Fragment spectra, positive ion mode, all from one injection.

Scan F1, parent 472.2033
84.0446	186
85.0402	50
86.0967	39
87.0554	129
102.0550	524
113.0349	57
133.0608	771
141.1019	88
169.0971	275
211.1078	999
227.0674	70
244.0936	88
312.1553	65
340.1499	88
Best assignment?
C19H30N5O9+; most likely C19H29N5O9 as [M+H]+. No structure assigned. Confidence 0.95. tR 1.4 min.
Peak formulas, by exact mass: 340.1499 C15H22N3O6+ loss of C4H8N2O3; 312.1553 C14H22N3O5+ loss of C5H8N2O4; 244.0936 C9H14N3O5+; 227.0674 C9H11N2O5+; 211.1078 C10H15N2O3+; 169.0971 C8H13N2O2+; 141.1019 C7H13N2O+; 133.0608 C4H9N2O3+; 113.0349 C4H5N2O2+; 102.0550 C4H8NO2+; 87.0554 C3H7N2O+; 85.0402 C3H5N2O+; 84.0446 C4H6NO+

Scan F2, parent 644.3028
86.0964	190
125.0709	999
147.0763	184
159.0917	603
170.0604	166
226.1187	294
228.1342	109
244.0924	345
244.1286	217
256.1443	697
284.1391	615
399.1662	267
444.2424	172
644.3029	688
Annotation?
C30H42N7O9+; most likely C30H41N7O9 as [M+H]+. No structure assigned. Likely class: Polypeptides. Confidence 0.98. tR 2.3 min.
Peak formulas, by exact mass: 644.3029 C30H42N7O9+ precursor; 444.2424 C14H34N7O9+; 284.1391 C16H18N3O2+; 256.1443 C15H18N3O+; 244.1286 C10H18N3O4+; 244.0924 C9H14N3O5+; 228.1342 C10H18N3O3+; 226.1187 C10H16N3O3+; 170.0604 C11H8NO+; 159.0917 C10H11N2+; 147.0763 C5H11N2O3+; 125.0709 C6H9N2O+; 86.0964 C5H12N+
Chance of each structure for C30H41N7O9 [M+H]+: CC(C)C(NC(=O)C(CCC(N)=O)NC(=O)C(CC(=O)O)NC(=O)C(Cc1c[nH]c2ccccc12)NC(=O)C1CCCN1)C(=O)O (in silico): 22%; none of these: 78%

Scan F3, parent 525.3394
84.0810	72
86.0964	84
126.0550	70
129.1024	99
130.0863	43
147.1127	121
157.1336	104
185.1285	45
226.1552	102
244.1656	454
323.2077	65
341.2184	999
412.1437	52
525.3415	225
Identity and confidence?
C25H45N6O6+; most likely C25H44N6O6 as [M+H]+. No structure assigned. Likely class: Polypeptides. Confidence 0.99. tR 1.4 min.
Peak formulas, by exact mass: 525.3415 C25H45N6O6+ precursor; 341.2184 C16H29N4O4+ loss of C9H16N2O2; 323.2077 C16H27N4O3+; 244.1656 C11H22N3O3+; 226.1552 C11H20N3O2+; 185.1285 C9H17N2O2+; 157.1336 C8H17N2O+; 147.1127 C6H15N2O2+; 130.0863 C6H12NO2+; 129.1024 C6H13N2O+; 126.0550 C6H8NO2+; 86.0964 C5H12N+; 84.0810 C5H10N+
Chance of each structure for C25H44N6O6 [M+H]+: CCC(C)C(NC(=O)C(C)N)C(=O)N1CCCC1C(=O)N1CCCC1C(=O)NC(CCCCN)C(=O)O (in silico): 15%; CC(C)CC(NC(=O)C(C)N)C(=O)N1CCCC1C(=O)N1CCCC1C(=O)NC(CCCCN)C(=O)O (in silico): 9%; none of these: 76%

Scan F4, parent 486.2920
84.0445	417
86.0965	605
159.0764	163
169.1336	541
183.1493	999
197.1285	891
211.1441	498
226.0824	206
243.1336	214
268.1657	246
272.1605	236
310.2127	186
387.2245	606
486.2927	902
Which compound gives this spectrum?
C22H40N5O7+; most likely C22H39N5O7 as [M+H]+. No structure assigned. Likely class: Polypeptides. Confidence 0.98. tR 1.9 min.
Peak formulas, by exact mass: 486.2927 C22H40N5O7+ precursor; 387.2245 C17H31N4O6+ loss of C5H9NO; 310.2127 C16H28N3O3+ loss of C6H12N2O4; 272.1605 C12H22N3O4+; 268.1657 C13H22N3O3+; 243.1336 C11H19N2O4+; 226.0824 C9H12N3O4+; 211.1441 C11H19N2O2+; 197.1285 C10H17N2O2+; 183.1493 C10H19N2O+; 169.1336 C9H17N2O+; 159.0764 C6H11N2O3+; 86.0965 C5H12N+; 84.0445 C4H6NO+

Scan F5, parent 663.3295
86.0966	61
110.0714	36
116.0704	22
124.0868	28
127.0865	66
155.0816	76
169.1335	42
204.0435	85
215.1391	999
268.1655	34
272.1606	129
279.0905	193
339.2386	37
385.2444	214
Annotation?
No annotation. tR 2.0 min.

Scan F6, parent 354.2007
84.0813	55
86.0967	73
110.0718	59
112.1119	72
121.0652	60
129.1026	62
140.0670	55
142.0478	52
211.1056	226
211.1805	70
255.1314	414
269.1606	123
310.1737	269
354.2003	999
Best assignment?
C15H29N3NaO5+; most likely C15H29N3O5 as [M+Na]+. No structure assigned. Confidence 0.91. tR 1.7 min.
Peak formulas, by exact mass: 354.2003 C15H29N3NaO5+ precursor; 310.1737 C13H25N3NaO4+ loss of C2H4O; 255.1314 C10H20N2NaO4+ loss of C5H9NO; 211.1805 C12H23N2O+ loss of C3H6NNaO4; 211.1056 C8H16N2NaO3+ loss of C7H13NO2; 142.0478 C4H9NNaO3+; 129.1026 C6H13N2O+; 121.0652 C8H9O+; 112.1119 C7H14N+; 110.0718 C5H8N3+; 86.0967 C5H12N+; 84.0813 C5H10N+

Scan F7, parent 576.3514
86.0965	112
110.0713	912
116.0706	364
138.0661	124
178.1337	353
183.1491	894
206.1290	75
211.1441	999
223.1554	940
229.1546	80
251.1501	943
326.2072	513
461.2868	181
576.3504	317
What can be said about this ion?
C28H46N7O6+; most likely C28H45N7O6 as [M+H]+. No structure assigned. Likely class: Polypeptides. Confidence 1.00. tR 2.3 min.
Peak formulas, by exact mass: 576.3504 C28H46N7O6+ precursor; 461.2868 C23H37N6O4+ loss of C5H9NO2; 229.1546 C11H21N2O3+; 223.1554 C11H19N4O+; 211.1441 C11H19N2O2+; 206.1290 C11H16N3O+; 183.1491 C10H19N2O+; 178.1337 C10H16N3+; 138.0661 C6H8N3O+; 116.0706 C5H10NO2+; 110.0713 C5H8N3+; 86.0965 C5H12N+
Chance of each structure for C28H45N7O6 [M+H]+: CC(C)CC(NC(=O)C1CCCN1C(=O)C(CC(C)C)NC(=O)C(N)Cc1cnc[nH]1)C(=O)N1CCCC1C(=O)O: 30%; CC(C)CC(N)C(=O)NC(Cc1cnc[nH]1)C(=O)N1CCCC1C(=O)NC(CC(C)C)C(=O)N1CCCC1C(=O)O (in silico): 4%; none of these: 66%

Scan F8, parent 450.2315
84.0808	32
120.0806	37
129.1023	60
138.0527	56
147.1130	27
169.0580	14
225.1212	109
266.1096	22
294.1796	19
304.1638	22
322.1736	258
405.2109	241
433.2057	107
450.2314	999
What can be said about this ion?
C19H33N5NaO6+; most likely C19H33N5O6 as [M+Na]+. No structure assigned. Likely class: Polypeptides. Confidence 0.97. tR 1.3 min.
Peak formulas, by exact mass: 450.2314 C19H33N5NaO6+ precursor; 433.2057 C19H30N4NaO6+ loss of NH3; 405.2109 C18H30N4NaO5+ loss of CH3NO; 225.1212 C9H18N2NaO3+; 169.0580 C5H10N2NaO3+; 147.1130 C6H15N2O2+; 138.0527 C5H9NNaO2+; 129.1023 C6H13N2O+; 120.0806 C8H10N+; 84.0808 C5H10N+
Chance of each structure for C19H33N5O6 [M+Na]+: CC(C)CC(NC(=O)C(C)N)C(=O)N1CCCC1C(=O)NC(CCC(N)=O)C(=O)O (in silico): 14%; CCC(C)C(NC(=O)C(C)N)C(=O)N1CCCC1C(=O)NC(CCC(N)=O)C(=O)O (in silico): 5%; none of these: 81%

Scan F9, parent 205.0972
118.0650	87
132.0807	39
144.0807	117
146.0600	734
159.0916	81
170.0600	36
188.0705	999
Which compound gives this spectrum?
C11H12N2O2, seen as [M+H]+. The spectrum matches Tryptophan, NC(Cc1c[nH]c2ccccc12)C(=O)O (MSI level 2). The isomer O=C(O)CNCc1c[nH]c2ccccc12 fits about as well. tR 1.4 min.
Peak formulas, by exact mass: 188.0705 C11H10NO2+ loss of NH3; 170.0600 C11H8NO+ loss of H2O + NH3; 159.0916 C10H11N2+ loss of CH2O2; 146.0600 C9H8NO+ loss of C2H5NO; 144.0807 C10H10N+ loss of CH3NO2; 132.0807 C9H10N+ loss of C2H3NO2; 118.0650 C8H8N+ loss of C3H5NO2

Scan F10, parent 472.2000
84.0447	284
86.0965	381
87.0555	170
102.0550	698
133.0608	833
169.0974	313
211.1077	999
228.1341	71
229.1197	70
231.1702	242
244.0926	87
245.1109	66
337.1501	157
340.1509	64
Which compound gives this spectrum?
C19H30N5O9+; most likely C19H29N5O9 as [M+H]+. No structure assigned. Likely class: Carboxylic acids and derivatives. Confidence 0.92. tR 1.4 min.
Peak formulas, by exact mass: 340.1509 C15H22N3O6+ loss of C4H8N2O3; 244.0926 C9H14N3O5+; 231.1702 C11H23N2O3+; 229.1197 C10H17N2O4+; 228.1341 C10H18N3O3+; 211.1077 C10H15N2O3+; 169.0974 C8H13N2O2+; 133.0608 C4H9N2O3+; 102.0550 C4H8NO2+; 87.0555 C3H7N2O+; 86.0965 C5H12N+; 84.0447 C4H6NO+

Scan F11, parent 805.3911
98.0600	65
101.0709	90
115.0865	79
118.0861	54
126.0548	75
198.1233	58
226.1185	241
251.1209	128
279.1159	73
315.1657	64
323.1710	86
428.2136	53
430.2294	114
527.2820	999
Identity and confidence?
C37H57N8O10S+; most likely C37H56N8O10S as [M+H]+. No structure assigned. Confidence 0.93. tR 2.3 min.
Peak formulas, by exact mass: 226.1185 C10H16N3O3+; 198.1233 C9H16N3O2+; 126.0548 C6H8NO2+; 118.0861 C5H12NO2+; 115.0865 C5H11N2O+; 101.0709 C4H9N2O+; 98.0600 C5H8NO+
Chance of each structure for C37H56N8O10S [M+H]+: CSCCC(N)C(=O)NC(Cc1ccccc1)C(=O)N1CCCC1C(=O)N1CCCC1C(=O)NC(CCC(N)=O)C(=O)NC(CO)C(=O)NC(C(=O)O)C(C)C (in silico): 19%; none of these: 81%

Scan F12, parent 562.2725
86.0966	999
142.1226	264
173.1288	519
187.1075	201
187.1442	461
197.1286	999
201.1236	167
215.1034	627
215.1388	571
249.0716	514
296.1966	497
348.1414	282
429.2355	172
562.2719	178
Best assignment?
C23H40N5O11+; most likely C23H39N5O11 as [M+H]+. No structure assigned. Likely class: Carboxylic acids and derivatives. Confidence 0.97. tR 1.7 min.
Peak formulas, by exact mass: 562.2719 C23H40N5O11+ precursor; 296.1966 C15H26N3O3+; 249.0716 C8H13N2O7+; 215.1388 C10H19N2O3+; 215.1034 C9H15N2O4+; 201.1236 C9H17N2O3+; 197.1286 C10H17N2O2+; 187.1442 C9H19N2O2+; 187.1075 C8H15N2O3+; 173.1288 C8H17N2O2+; 142.1226 C8H16NO+; 86.0966 C5H12N+

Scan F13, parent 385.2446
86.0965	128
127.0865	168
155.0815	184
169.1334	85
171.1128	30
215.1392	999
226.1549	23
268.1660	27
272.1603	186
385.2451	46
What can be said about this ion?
C18H33N4O5+; most likely C18H32N4O5 as [M+H]+. No structure assigned. Likely class: Polypeptides. Confidence 1.00. tR 2.1 min.
Peak formulas, by exact mass: 385.2451 C18H33N4O5+ precursor; 272.1603 C12H22N3O4+ loss of C6H11NO; 215.1392 C10H19N2O3+ loss of C8H14N2O2; 169.1334 C9H17N2O+; 155.0815 C7H11N2O2+; 127.0865 C6H11N2O+; 86.0965 C5H12N+
Chance of each structure for C18H32N4O5 [M+H]+: CCC(C)C(N)C(=O)NCC(=O)N1CCCC1C(=O)NC(C(=O)O)C(C)C (in silico): 11%; CC(C)CC(N)C(=O)NCC(=O)N1CCCC1C(=O)NC(C(=O)O)C(C)C (in silico): 11%; none of these: 78%

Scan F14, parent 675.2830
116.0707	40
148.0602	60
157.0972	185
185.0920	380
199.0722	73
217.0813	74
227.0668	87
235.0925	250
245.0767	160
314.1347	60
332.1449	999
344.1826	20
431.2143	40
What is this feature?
C27H43N6O14+; most likely C27H42N6O14 as [M+H]+. No structure assigned. Likely class: Polypeptides. Confidence 0.97. tR 1.5 min.
Peak formulas, by exact mass: 314.1347 C13H20N3O6+; 245.0767 C9H13N2O6+; 217.0813 C8H13N2O5+; 185.0920 C8H13N2O3+; 157.0972 C7H13N2O2+; 148.0602 C5H10NO4+

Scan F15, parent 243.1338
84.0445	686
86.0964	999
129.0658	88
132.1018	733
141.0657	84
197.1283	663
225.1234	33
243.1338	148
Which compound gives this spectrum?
The ion is C11H19N2O4+. Likely class: Carboxylic acids and derivatives. Confidence 1.00. tR 2.0 min.
Peak formulas, by exact mass: 243.1338 C11H19N2O4+ precursor; 197.1283 C10H17N2O2+ loss of CH2O2; 141.0657 C6H9N2O2+ loss of C5H10O2; 132.1018 C6H14NO2+ loss of C5H5NO2; 129.0658 C5H9N2O2+ loss of C6H10O2; 86.0964 C5H12N+ loss of C6H7NO4; 84.0445 C4H6NO+ loss of C7H13NO3

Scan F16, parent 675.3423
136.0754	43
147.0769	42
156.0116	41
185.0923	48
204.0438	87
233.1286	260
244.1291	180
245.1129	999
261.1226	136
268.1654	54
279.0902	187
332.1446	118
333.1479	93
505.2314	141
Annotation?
Not annotated. tR 2.0 min.

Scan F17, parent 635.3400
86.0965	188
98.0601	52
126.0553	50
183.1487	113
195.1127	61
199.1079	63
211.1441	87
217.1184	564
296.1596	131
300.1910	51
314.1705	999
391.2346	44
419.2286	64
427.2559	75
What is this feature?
C30H47N6O9+; most likely C30H46N6O9 as [M+H]+. No structure assigned. Likely class: Polypeptides. Confidence 0.94. tR 2.3 min.
Peak formulas, by exact mass: 427.2559 C20H35N4O6+; 314.1705 C14H24N3O5+; 300.1910 C14H26N3O4+; 296.1596 C14H22N3O4+; 211.1441 C11H19N2O2+; 199.1079 C9H15N2O3+; 195.1127 C10H15N2O2+; 183.1487 C10H19N2O+; 126.0553 C6H8NO2+; 98.0601 C5H8NO+; 86.0965 C5H12N+
Chance of each structure for C30H46N6O9 [M+H]+: CC(C)CC(NC(=O)C1CCCN1C(=O)C1CCC(=O)N1)C(=O)N1CCCC1C(=O)N1CCCC1C(=O)NC(C(=O)O)C(C)O (in silico): 13%; CCC(C)C(NC(=O)C1CCCN1C(=O)C1CCC(=O)N1)C(=O)N1CCCC1C(=O)N1CCCC1C(=O)NC(C(=O)O)C(C)O (in silico): 3%; none of these: 84%

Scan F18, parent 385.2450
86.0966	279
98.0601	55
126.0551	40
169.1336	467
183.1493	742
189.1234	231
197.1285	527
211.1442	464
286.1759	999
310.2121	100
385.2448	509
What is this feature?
C18H33N4O5+; most likely C18H32N4O5 as [M+H]+. No structure assigned. Likely class: Polypeptides. Confidence 0.99. tR 1.7 min.
Peak formulas, by exact mass: 385.2448 C18H33N4O5+ precursor; 310.2121 C16H28N3O3+ loss of C2H5NO2; 286.1759 C13H24N3O4+ loss of C5H9NO; 211.1442 C11H19N2O2+ loss of C7H14N2O3; 197.1285 C10H17N2O2+ loss of C8H16N2O3; 189.1234 C8H17N2O3+ loss of C10H16N2O2; 183.1493 C10H19N2O+; 169.1336 C9H17N2O+; 126.0551 C6H8NO2+; 98.0601 C5H8NO+; 86.0966 C5H12N+
Chance of each structure for C18H32N4O5 [M+H]+: CC(C)CC(NC(=O)C1CCCN1C(=O)C(N)C(C)C)C(=O)NCC(=O)O (in silico): 15%; CCC(C)C(NC(=O)C1CCCN1C(=O)C(N)C(C)C)C(=O)NCC(=O)O (in silico): 4%; none of these: 81%

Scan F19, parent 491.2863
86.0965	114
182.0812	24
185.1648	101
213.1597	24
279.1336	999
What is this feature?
C25H39N4O6+; most likely C25H38N4O6 as [M+H]+. No structure assigned. Confidence 1.00. tR 2.2 min.
Peak formulas, by exact mass: 279.1336 C14H19N2O4+; 185.1648 C10H21N2O+; 86.0965 C5H12N+
Chance of each structure for C25H38N4O6 [M+H]+: CCC(C)C(NC(=O)C(N)C(C)C)C(=O)N1CCCC1C(=O)NC(Cc1ccc(O)cc1)C(=O)O (in silico): 5%; CC(C)CC(N)C(=O)NC(C(=O)N1CCCC1C(=O)NC(Cc1ccc(O)cc1)C(=O)O)C(C)C (in silico): 3%; CCC(C)C(N)C(=O)NC(C(=O)N1CCCC1C(=O)NC(Cc1ccc(O)cc1)C(=O)O)C(C)C (in silico): 3%; CC(C)CC(NC(=O)C(N)C(C)C)C(=O)N1CCCC1C(=O)NC(Cc1ccc(O)cc1)C(=O)O (in silico): 3%; none of these: 86%

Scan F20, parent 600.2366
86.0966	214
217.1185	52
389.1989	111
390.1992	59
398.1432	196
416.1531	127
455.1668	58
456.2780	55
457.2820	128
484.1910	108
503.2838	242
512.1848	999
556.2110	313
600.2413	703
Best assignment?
Not annotated. tR 2.4 min.

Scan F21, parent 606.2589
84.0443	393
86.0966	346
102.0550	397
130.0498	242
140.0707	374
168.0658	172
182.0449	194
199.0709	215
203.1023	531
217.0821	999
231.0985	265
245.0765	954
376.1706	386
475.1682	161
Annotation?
C24H40N5O13+; most likely C24H39N5O13 as [M+H]+. No structure assigned. Confidence 0.92. tR 1.6 min.
Peak formulas, by exact mass: 475.1682 C18H27N4O11+ loss of C6H13NO2; 376.1706 C15H26N3O8+; 245.0765 C9H13N2O6+; 231.0985 C9H15N2O5+; 217.0821 C8H13N2O5+; 203.1023 C8H15N2O4+; 199.0709 C8H11N2O4+; 182.0449 C8H8NO4+; 168.0658 C8H10NO3+; 140.0707 C7H10NO2+; 130.0498 C5H8NO3+; 102.0550 C4H8NO2+; 86.0966 C5H12N+; 84.0443 C4H6NO+

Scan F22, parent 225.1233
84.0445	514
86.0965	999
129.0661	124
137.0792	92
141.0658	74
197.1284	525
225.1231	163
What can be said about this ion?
The ion is C11H17N2O3+. Likely class: Carboxylic acids and derivatives. Confidence 1.00. tR 1.3 min.
Peak formulas, by exact mass: 225.1231 C11H17N2O3+ precursor; 197.1284 C10H17N2O2+ loss of CO; 141.0658 C6H9N2O2+ loss of C5H8O; 129.0661 C5H9N2O2+ loss of C6H8O; 86.0965 C5H12N+ loss of C6H5NO3; 84.0445 C4H6NO+ loss of C7H11NO2
Chance of each structure: Pyroglutamylleucine, CC(C)CC(NC(=O)C1CCC(=O)N1)C(=O)O as [M+H-H2O]+: 14%; CC(C)CC1NC(=O)C(CCC(=O)O)NC1=O as [M+H-H2O]+: 13%; CC(C)CC1NC(=O)C2CC(=O)CN2C1=O as [M+H]+ (in silico): 3%; none of these: 70%

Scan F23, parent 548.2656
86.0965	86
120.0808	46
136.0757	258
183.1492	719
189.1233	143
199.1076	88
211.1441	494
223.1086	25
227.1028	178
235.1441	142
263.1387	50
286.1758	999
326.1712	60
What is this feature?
No annotation. tR 2.2 min.

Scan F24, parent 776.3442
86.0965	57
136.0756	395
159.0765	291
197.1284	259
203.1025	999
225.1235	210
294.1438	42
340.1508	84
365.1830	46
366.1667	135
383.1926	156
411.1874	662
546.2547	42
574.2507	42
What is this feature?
C35H50N7O13+; most likely C35H49N7O13 as [M+H]+. No structure assigned. Likely class: Polypeptides. Confidence 0.92. tR 2.3 min.
Peak formulas, by exact mass: 365.1830 C17H25N4O5+; 294.1438 C14H20N3O4+; 225.1235 C11H17N2O3+; 203.1025 C8H15N2O4+; 197.1284 C10H17N2O2+; 159.0765 C6H11N2O3+; 136.0756 C8H10NO+; 86.0965 C5H12N+
Chance of each structure for C35H49N7O13 [M+H]+: CC(C)CC(NC(=O)C1CCC(=O)N1)C(=O)NC(CC(=O)O)C(=O)NC(C)C(=O)NC(Cc1ccc(O)cc1)C(=O)N1CCCC1C(=O)NC(CO)C(=O)O (in silico): 10%; none of these: 90%

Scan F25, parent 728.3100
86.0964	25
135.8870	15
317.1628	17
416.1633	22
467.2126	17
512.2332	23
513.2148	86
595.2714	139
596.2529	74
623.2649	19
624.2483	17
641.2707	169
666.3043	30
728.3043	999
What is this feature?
Unknown. tR 2.3 min.

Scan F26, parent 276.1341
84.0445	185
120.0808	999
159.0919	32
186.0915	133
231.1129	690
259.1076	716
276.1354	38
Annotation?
The ion is C14H18N3O3+. Likely class: Carboxylic acids and derivatives. Confidence 1.00. tR 1.4 min.
Peak formulas, by exact mass: 276.1354 C14H18N3O3+ precursor; 259.1076 C14H15N2O3+ loss of NH3; 231.1129 C13H15N2O2+ loss of CH3NO; 186.0915 C12H12NO+ loss of C2H6N2O2; 120.0808 C8H10N+ loss of C6H8N2O3; 84.0445 C4H6NO+ loss of C10H12N2O2
Chance of each structure for C14H17N3O3 [M+H]+: Cyclo(S-Phe-S-Gln), NC(=O)CCC1NC(=O)C(Cc2ccccc2)NC1=O: 30%; none of these: 70%

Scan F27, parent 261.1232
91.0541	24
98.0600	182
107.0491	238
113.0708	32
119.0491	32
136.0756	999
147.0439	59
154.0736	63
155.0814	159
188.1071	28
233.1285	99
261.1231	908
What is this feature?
[M+H]+, C14H16N2O3, O=C1C(Cc2ccc(O)cc2)N=C(O)C2CCCN12, cyclo(tyrosyl-prolyl) [level 2]. Class: Organic acids and derivatives > Carboxylic acids and derivatives. tR 1.6 min.
Peak formulas, by exact mass: 261.1231 C14H17N2O3+ precursor; 233.1285 C13H17N2O2+ loss of CO; 188.1071 C12H14NO+ loss of C2H3NO2; 155.0814 C7H11N2O2+ (piece *C1N=C(O)C2CCCN2C1=O); 147.0439 C9H7O2+ loss of C5H10N2O; 136.0756 C8H10NO+ tyrosine immonium; 119.0491 C8H7O+ loss of C6H10N2O2; 113.0708 C5H9N2O+ loss of C9H8O2; 107.0491 C7H7O+ hydroxybenzyl; 98.0600 C5H8NO+ loss of C9H9NO2

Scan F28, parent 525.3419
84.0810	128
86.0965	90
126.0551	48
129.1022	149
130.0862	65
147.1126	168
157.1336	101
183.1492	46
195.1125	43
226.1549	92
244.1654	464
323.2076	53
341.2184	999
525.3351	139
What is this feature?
C25H45N6O6+; most likely C25H44N6O6 as [M+H]+. No structure assigned. Confidence 0.99. tR 1.6 min.
Peak formulas, by exact mass: 525.3351 C25H45N6O6+ precursor; 341.2184 C16H29N4O4+ loss of C9H16N2O2; 323.2076 C16H27N4O3+; 244.1654 C11H22N3O3+; 226.1549 C11H20N3O2+; 195.1125 C10H15N2O2+; 183.1492 C10H19N2O+; 157.1336 C8H17N2O+; 147.1126 C6H15N2O2+; 130.0862 C6H12NO2+; 129.1022 C6H13N2O+; 126.0551 C6H8NO2+; 86.0965 C5H12N+; 84.0810 C5H10N+
Chance of each structure for C25H44N6O6 [M+H]+: CCC(C)C(NC(=O)C(C)N)C(=O)N1CCCC1C(=O)N1CCCC1C(=O)NC(CCCCN)C(=O)O (in silico): 15%; CC(C)CC(NC(=O)C(C)N)C(=O)N1CCCC1C(=O)N1CCCC1C(=O)NC(CCCCN)C(=O)O (in silico): 9%; none of these: 76%

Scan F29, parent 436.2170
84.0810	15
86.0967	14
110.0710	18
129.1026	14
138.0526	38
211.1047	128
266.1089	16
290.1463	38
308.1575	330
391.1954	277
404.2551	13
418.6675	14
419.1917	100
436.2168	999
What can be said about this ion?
C18H31N5NaO6+; most likely C18H31N5O6 as [M+Na]+. No structure assigned. Likely class: Polypeptides. Confidence 0.99. tR 1.4 min.
Peak formulas, by exact mass: 436.2168 C18H31N5NaO6+ precursor; 419.1917 C18H28N4NaO6+ loss of NH3; 391.1954 C17H28N4NaO5+ loss of CH3NO; 266.1089 C7H16N5O6+ loss of C11H15Na; 138.0526 C5H9NNaO2+; 129.1026 C6H13N2O+; 110.0710 C5H8N3+; 86.0967 C5H12N+; 84.0810 C5H10N+
Chance of each structure for C18H31N5O6 [M+Na]+: CC(C)CC(N)C(=O)NCC(=O)N1CCCC1C(=O)NC(CCC(N)=O)C(=O)O (in silico): 7%; CCC(C)C(N)C(=O)NCC(=O)N1CCCC1C(=O)NC(CCC(N)=O)C(=O)O (in silico): 3%; none of these: 90%

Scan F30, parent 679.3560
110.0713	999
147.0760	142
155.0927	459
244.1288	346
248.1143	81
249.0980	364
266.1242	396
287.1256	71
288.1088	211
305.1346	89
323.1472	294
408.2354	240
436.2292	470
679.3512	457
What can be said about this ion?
C29H47N10O9+; most likely C29H46N10O9 as [M+H]+. No structure assigned. Likely class: Polypeptides. Confidence 0.98. tR 1.3 min.
Peak formulas, by exact mass: 679.3512 C29H47N10O9+ precursor; 287.1256 C13H15N6O2+; 244.1288 C10H18N3O4+; 155.0927 C6H11N4O+; 147.0760 C5H11N2O3+; 110.0713 C5H8N3+
Chance of each structure for C29H46N10O9 [M+H]+: CC(C)CC(NC(=O)CNC(=O)C(CCC(N)=O)NC(=O)C(N)Cc1cnc[nH]1)C(=O)N1CCCC1C(=O)NC(CCC(N)=O)C(=O)O: 30%; CCC(C)C(NC(=O)CNC(=O)C(CCC(N)=O)NC(=O)C(N)Cc1cnc[nH]1)C(=O)N1CCCC1C(=O)NC(CCC(N)=O)C(=O)O (in silico): 5%; none of these: 65%

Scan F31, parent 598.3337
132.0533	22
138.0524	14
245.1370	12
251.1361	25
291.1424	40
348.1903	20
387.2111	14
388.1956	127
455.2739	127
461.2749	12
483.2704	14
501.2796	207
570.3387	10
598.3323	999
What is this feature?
C28H45N7NaO6+; most likely C28H45N7O6 as [M+Na]+. No structure assigned. Confidence 1.00. tR 2.3 min.
Peak formulas, by exact mass: 598.3323 C28H45N7NaO6+ precursor; 570.3387 C27H45N7NaO5+ loss of CO; 387.2111 C17H28N6NaO3+; 132.0533 C5H7N3Na+
Chance of each structure for C28H45N7O6 [M+Na]+: CC(C)CC(NC(=O)C1CCCN1C(=O)C(CC(C)C)NC(=O)C(N)Cc1cnc[nH]1)C(=O)N1CCCC1C(=O)O: 30%; CCC(C)C(NC(=O)C1CCCN1C(=O)C(NC(=O)C(N)Cc1cnc[nH]1)C(C)CC)C(=O)N1CCCC1C(=O)O (in silico): 4%; none of these: 66%

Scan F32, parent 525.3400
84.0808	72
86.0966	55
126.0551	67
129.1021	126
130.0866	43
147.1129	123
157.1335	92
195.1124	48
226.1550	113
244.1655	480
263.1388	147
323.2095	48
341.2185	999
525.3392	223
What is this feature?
C25H45N6O6+; most likely C25H44N6O6 as [M+H]+. No structure assigned. Likely class: Polypeptides. Confidence 0.99. tR 1.5 min.
Peak formulas, by exact mass: 525.3392 C25H45N6O6+ precursor; 341.2185 C16H29N4O4+ loss of C9H16N2O2; 263.1388 C14H19N2O3+; 244.1655 C11H22N3O3+; 226.1550 C11H20N3O2+; 195.1124 C10H15N2O2+; 157.1335 C8H17N2O+; 147.1129 C6H15N2O2+; 130.0866 C6H12NO2+; 129.1021 C6H13N2O+; 126.0551 C6H8NO2+; 86.0966 C5H12N+; 84.0808 C5H10N+
Chance of each structure for C25H44N6O6 [M+H]+: CCC(C)C(NC(=O)C(C)N)C(=O)N1CCCC1C(=O)N1CCCC1C(=O)NC(CCCCN)C(=O)O (in silico): 15%; CC(C)CC(NC(=O)C(C)N)C(=O)N1CCCC1C(=O)N1CCCC1C(=O)NC(CCCCN)C(=O)O (in silico): 9%; none of these: 76%

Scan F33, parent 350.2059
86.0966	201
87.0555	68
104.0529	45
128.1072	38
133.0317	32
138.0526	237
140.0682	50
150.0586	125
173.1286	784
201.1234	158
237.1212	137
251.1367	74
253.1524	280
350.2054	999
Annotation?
The ion is C18H28N3O4+. Possibly formed in the source. Confidence 0.98. tR 1.9 min.
Peak formulas, by exact mass: 350.2054 C18H28N3O4+ precursor; 201.1234 C9H17N2O3+ loss of C9H11NO; 173.1286 C8H17N2O2+ loss of C10H11NO2; 128.1072 C7H14NO+; 87.0555 C3H7N2O+; 86.0966 C5H12N+

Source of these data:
Instrument: Q Exactive
Study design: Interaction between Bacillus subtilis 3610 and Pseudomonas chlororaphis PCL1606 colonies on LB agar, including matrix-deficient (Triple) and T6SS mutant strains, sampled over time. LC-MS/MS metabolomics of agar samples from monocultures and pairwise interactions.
Medium: LB agar
Run type: medium control
Project: Pseud Bac timecourse 2
